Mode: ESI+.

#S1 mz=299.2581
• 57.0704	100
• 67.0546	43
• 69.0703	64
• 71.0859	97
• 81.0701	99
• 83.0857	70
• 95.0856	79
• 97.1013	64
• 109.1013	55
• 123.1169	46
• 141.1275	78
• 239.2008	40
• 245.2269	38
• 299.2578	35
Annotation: Peaks explained: 141.1275 C9H17O+, 95.0856 C7H11+, 83.0857 C6H11+, 81.0701 C6H9+, 71.0859 C5H11+, 57.0704 C4H9+. Ion formula C18H35O3+; adduct and structure open. tR 357 s.

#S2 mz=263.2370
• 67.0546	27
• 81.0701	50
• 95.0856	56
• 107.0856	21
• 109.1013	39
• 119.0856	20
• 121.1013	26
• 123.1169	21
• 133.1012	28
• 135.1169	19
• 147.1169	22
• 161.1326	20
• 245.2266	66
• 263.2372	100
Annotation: Ion formula C18H31O+; adduct and structure open. tR 357 s.

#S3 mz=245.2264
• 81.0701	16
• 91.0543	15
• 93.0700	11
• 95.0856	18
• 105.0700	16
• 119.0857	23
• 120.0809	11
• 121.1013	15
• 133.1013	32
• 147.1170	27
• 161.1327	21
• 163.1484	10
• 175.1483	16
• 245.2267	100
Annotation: Fragments: 161.1327 C12H17+, 147.1170 C11H15+, 133.1013 C10H13+, 119.0857 C9H11+. Precursor ion composition C18H29+; no structure assigned. Possibly an in-source product of S1. tR 357 s.

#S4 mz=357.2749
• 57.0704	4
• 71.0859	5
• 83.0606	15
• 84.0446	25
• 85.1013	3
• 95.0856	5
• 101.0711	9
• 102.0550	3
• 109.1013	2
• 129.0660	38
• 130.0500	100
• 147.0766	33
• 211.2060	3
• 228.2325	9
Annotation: Assigned ions: 147.0766 C5H11N2O3+, 130.0500 C5H8NO3+, 129.0660 C5H9N2O2+, 84.0446 C4H6NO+. [M+H]+, C19H36N2O4, CCCCCCCCCCCCCC(=O)NC(CCC(N)=O)C(=O)O, Gln-C14:0 [level 2] Chain, branch and double-bond positions are not determined. tR 358 s.

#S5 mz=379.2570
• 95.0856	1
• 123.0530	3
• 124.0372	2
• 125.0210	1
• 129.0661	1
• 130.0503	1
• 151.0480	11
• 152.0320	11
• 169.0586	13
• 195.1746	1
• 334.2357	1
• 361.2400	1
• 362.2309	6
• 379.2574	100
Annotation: Assigned ions: 169.0586 C5H10N2NaO3+, 152.0320 C5H7NNaO3+, 151.0480 C5H8N2NaO2+, 123.0530 C4H8N2NaO+. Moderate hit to Gln-C14:0, CCCCCCCCCCCCCC(=O)NC(CCC(N)=O)C(=O)O; C19H36N2O4 as [M+Na]+. The formula is firmer than the structure. Chain isomers are possible. tR 358 s.

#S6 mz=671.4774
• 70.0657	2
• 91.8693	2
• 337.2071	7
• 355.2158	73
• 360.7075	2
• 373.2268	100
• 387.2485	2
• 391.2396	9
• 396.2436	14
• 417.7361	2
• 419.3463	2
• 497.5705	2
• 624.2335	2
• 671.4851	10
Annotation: No confident match or formula. tR 359 s.

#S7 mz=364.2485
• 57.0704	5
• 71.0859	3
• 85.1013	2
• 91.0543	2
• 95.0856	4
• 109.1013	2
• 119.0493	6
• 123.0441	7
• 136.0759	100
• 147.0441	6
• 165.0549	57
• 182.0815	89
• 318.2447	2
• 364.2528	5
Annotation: Characteristic ions: 136.0759 tyrosine immonium. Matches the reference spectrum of N-Dodecanoyl-L-Tyrosine. Formula C21H33NO4, ion [M+H]+, structure CCCCCCCCCCCC(=O)NC(Cc1ccc(O)cc1)C(=O)O. Chain isomers are possible. tR 359 s.

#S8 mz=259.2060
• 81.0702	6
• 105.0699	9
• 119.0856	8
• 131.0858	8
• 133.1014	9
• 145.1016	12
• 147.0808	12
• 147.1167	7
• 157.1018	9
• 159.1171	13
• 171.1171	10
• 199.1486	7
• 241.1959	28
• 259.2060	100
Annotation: Main product ions: 241.1959 C18H25+, 159.1171 C12H15+, 147.0808 C10H11O+, 145.1016 C11H13+. Ion formula C18H27O+; adduct and structure open. tR 360 s.

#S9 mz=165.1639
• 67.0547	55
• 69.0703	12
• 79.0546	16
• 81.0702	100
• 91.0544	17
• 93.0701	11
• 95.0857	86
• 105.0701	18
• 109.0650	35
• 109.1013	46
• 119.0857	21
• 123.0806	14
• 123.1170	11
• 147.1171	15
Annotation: Assigned ions: 95.0857 C7H11+, 81.0702 C6H9+, 67.0547 C5H7+. Ion formula C12H21+; adduct and structure open. tR 362 s.

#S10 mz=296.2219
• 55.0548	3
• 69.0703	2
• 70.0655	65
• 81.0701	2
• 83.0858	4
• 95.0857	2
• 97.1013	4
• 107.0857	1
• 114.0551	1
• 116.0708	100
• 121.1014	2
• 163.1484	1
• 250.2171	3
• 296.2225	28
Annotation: Fragment formulas: 116.0708 C5H10NO2+, 97.1013 C7H13+, 70.0655 C4H8N+. Ion formula C17H30NO3+; adduct and structure open. tR 362 s.

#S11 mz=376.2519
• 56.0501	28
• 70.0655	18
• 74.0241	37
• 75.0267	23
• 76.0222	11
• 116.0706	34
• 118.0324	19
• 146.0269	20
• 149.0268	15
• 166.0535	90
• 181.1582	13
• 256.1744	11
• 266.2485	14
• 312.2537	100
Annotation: Fragment formulas: 312.2537 C18H34NO3+, 166.0535 C5H12NO3S+, 116.0706 C5H10NO2+, 75.0267 C3H7S+, 74.0241 C2H4NO2+, 56.0501 C3H6N+. Ion C19H38NO4S+, likely [M+H]+ of C19H37NO4S; structure open. tR 363 s.
Candidates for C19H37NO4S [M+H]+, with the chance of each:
  4-methylsulfinyl-2-(tetradecanoylamino)butanoic acid, CCCCCCCCCCCCCC(=O)NC(CCS(C)=O)C(=O)O (in silico), p=0.12
  not listed, p=0.88

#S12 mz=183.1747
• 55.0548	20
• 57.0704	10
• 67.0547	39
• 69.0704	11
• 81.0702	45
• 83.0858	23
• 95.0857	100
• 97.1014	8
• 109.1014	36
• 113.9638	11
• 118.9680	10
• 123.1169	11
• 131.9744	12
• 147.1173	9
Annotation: Assigned ions: 95.0857 C7H11+, 81.0702 C6H9+, 67.0547 C5H7+. Ion C12H23O+, likely [M+H]+ of C12H22O; structure open. tR 363 s.

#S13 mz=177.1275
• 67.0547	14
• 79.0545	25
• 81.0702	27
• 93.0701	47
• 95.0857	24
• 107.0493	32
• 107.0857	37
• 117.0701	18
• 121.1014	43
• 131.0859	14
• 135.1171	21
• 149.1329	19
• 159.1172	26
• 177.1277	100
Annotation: Fragments: 121.1014 C9H13+, 107.0857 C8H11+, 93.0701 C7H9+. Ion formula C12H17O+; adduct and structure open. tR 365 s.

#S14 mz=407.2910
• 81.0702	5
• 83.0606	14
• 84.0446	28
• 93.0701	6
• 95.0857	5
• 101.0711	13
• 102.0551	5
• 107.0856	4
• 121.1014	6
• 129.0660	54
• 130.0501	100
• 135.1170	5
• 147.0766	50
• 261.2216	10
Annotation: Assigned ions: 147.0766 C5H11N2O3+, 130.0501 C5H8NO3+, 129.0660 C5H9N2O2+, 101.0711 C4H9N2O+, 84.0446 C4H6NO+, 83.0606 C4H7N2+. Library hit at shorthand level: FA 18:3 amide of glutamine | C23H38N2O4 | [M+H]+. The chain is known only by its carbons and double bonds. tR 366 s.

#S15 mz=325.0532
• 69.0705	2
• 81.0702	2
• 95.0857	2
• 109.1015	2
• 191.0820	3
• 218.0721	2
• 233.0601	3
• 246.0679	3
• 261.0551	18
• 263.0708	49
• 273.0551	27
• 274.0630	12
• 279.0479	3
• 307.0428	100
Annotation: Peaks explained: 307.0428 C18H11O3S+, 263.0708 C17H11O3+, 261.0551 C17H9O3+. Best ion formula, uncertain: C18H13O4S+. tR 366 s.

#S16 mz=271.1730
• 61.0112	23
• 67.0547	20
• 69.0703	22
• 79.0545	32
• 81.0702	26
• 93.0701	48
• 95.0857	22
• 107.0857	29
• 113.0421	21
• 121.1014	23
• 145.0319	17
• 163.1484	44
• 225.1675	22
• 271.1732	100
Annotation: Main product ions: 163.1484 C12H19+, 107.0857 C8H11+, 93.0701 C7H9+, 81.0702 C6H9+, 79.0545 C6H7+, 61.0112 C2H5S+. Formula only (level 4): ion C15H27O2S+; adduct uncertain. tR 367 s.

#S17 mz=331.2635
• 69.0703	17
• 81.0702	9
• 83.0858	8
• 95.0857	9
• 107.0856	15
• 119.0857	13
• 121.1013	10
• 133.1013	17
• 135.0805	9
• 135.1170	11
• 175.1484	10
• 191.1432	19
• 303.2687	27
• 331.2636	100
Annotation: Peaks explained: 303.2687 C21H35O+, 191.1432 C13H19O+, 133.1013 C10H13+, 69.0703 C5H9+. Ion formula C22H35O2+; adduct and structure open. tR 367 s.

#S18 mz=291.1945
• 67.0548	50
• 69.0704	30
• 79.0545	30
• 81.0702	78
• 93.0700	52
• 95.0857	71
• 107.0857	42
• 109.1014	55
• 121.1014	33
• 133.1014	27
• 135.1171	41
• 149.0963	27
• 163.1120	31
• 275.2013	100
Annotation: Main product ions: 109.1014 C8H13+, 95.0857 C7H11+, 81.0702 C6H9+. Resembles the [M+H-2H2O]+ spectrum of FA 18:2;O3 (m/z 293.2111); the precursor differs by -H2. That gives C18H27O3+. The link is tentative. tR 368 s.

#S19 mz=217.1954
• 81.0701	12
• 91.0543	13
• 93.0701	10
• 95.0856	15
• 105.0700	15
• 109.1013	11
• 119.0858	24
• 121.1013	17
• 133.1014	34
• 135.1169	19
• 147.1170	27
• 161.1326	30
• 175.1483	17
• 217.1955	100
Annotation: Peaks explained: 161.1326 C12H17+, 147.1170 C11H15+, 133.1014 C10H13+, 119.0858 C9H11+. Ion formula C16H25+; adduct and structure open. tR 369 s.

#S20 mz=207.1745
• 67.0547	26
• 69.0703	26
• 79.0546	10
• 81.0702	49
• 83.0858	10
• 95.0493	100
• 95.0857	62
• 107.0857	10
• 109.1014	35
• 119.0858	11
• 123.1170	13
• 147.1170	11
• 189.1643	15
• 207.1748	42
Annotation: Fragment formulas: 95.0857 C7H11+, 95.0493 C6H7O+. Ion formula C14H23O+; adduct and structure open. tR 370 s.

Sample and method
Species named by the depositors: Bacteria
Instrument: Q Exactive
Study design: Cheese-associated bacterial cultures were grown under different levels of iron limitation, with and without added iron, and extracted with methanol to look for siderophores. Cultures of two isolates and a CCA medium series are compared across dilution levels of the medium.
Run details: treatment: iron added; strain: JB182
Title: Cheese culture extracts 20190516
MassIVE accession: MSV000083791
